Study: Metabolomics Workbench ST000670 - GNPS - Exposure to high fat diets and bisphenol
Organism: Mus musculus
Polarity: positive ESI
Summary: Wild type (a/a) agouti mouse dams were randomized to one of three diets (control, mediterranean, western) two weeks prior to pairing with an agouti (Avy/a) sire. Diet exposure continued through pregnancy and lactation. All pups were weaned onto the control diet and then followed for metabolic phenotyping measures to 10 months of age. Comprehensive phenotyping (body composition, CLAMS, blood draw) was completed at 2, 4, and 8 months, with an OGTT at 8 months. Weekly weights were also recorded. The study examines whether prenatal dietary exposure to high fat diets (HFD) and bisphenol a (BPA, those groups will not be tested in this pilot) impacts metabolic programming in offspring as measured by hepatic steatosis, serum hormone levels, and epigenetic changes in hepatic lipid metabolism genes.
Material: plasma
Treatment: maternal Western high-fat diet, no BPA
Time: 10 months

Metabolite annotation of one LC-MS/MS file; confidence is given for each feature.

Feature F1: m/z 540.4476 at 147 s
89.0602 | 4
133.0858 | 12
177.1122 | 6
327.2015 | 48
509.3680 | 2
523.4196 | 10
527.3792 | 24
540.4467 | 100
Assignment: Likely formula C28H58O8 ([M+NH4]+, ion C28H62NO8+).
Possible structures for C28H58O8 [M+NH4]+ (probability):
- CCCCCCCCCCCCCCOCCOCCOCCOCCOCCOCCOCCO (0.21)
- CCCCCCCCCCCCC(C)OCCOCCOCCOCCOCCOCCOCCO (in silico) (0.05)
- other (0.74)
Peaks:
- 540.4467: precursor
- 523.4196: C28H59O8+ (NH3 lost)
- 327.2015: C14H31O8+

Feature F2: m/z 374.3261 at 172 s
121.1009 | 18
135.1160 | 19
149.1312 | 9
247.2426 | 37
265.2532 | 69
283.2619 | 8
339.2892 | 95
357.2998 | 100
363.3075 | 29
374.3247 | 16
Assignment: Composition C21H44NO4+; not identified further. Likely class: Glycerolipids.
Peaks:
- 374.3247: precursor
- 357.2998: C21H41O4+ (NH3 lost)
- 339.2892: C21H39O3+ (H2O + NH3 lost)
- 265.2532: C18H33O+
- 247.2426: C18H31+
- 121.1009: C9H13+

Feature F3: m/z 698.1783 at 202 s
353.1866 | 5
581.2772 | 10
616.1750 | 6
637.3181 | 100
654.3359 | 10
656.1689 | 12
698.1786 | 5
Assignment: No annotation.

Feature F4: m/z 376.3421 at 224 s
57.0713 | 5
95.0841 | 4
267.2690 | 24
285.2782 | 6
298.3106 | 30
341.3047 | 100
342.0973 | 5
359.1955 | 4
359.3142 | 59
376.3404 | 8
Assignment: Composition C21H46NO4+; not identified further. Likely class: Glycerolipids.
Peaks:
- 376.3404: precursor
- 359.3142: C21H43O4+ (NH3 lost)
- 341.3047: C21H41O3+ (H2O + NH3 lost)
- 298.3106: C19H40NO+ (C2H6O3 lost)
- 285.2782: C18H37O2+ (C3H9NO2 lost)
- 267.2690: C18H35O+

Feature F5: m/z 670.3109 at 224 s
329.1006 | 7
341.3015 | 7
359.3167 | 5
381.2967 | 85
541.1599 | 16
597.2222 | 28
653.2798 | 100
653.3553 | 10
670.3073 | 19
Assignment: Best formula C37H41F2N7OS as [M+H]+; not identified further.
Peaks:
- 670.3073: precursor
- 597.2222: C33H31F2N6OS+ (C4H11N lost)
- 541.1599: C29H23F2N6OS+

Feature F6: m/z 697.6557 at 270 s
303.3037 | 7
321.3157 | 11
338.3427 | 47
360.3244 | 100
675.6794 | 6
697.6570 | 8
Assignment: Composition C44H86N2NaO2+; not identified further.
Peaks:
- 697.6570: precursor
- 360.3244: C22H43NNaO+
- 338.3427: C22H44NO+
- 321.3157: C22H41O+

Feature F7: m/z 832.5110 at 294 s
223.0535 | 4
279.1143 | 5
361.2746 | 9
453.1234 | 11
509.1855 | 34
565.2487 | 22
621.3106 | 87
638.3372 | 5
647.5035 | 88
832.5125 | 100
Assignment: Fragments are those of a phosphatidylserine. Mass fits PS 40:8, C46H74NO10P, as [M+H]+. Only the total of carbons and double bonds is known.
Peaks:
- 832.5125: precursor
- 621.3106: C32H48NO9P+•
- 453.1234: C28H22O4P+
- 361.2746: C23H37O3+
- 279.1143: C15H20O3P+

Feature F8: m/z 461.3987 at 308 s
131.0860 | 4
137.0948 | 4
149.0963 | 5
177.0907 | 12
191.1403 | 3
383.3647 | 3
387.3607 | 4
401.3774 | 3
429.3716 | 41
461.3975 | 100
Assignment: Likely formula C30H52O3 ([M+H]+, ion C30H53O3+).
Possible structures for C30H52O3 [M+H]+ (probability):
- COC12OC(C)(CCCC(C)CCCC(C)CCCC(C)C)CCC1=C(C)C(=O)C(C)=C2C (0.23)
- COCc1c(C)c(C)c(O)c2c1OC(C)(CCCC(C)CCCC(C)CCCC(C)C)CC2 (0.11)
- COCc1c(C)c2c(c(C)c1O)CCC(C)(CCCC(C)CCCC(C)CCCC(C)C)O2 (0.06)
- COC1Cc2c(C)c(O)c(C)c(C)c2OC1(C)CCCC(C)CCCC(C)CCCC(C)C (0.06)
- COC(C)(CCCC(C)CCCC(C)CCCC(C)C)CCC1=C(C)C(=O)C(C)=C(C)C1=O (0.06)
- other (0.48)
Peaks:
- 461.3975: precursor
- 429.3716: C29H49O2+ (CH4O lost)
- 401.3774: C28H49O+ (C2H4O2 lost)
- 387.3607: C27H47O+ (C3H6O2 lost)
- 177.0907: C11H13O2+
- 149.0963: C10H13O+
- 131.0860: C10H11+
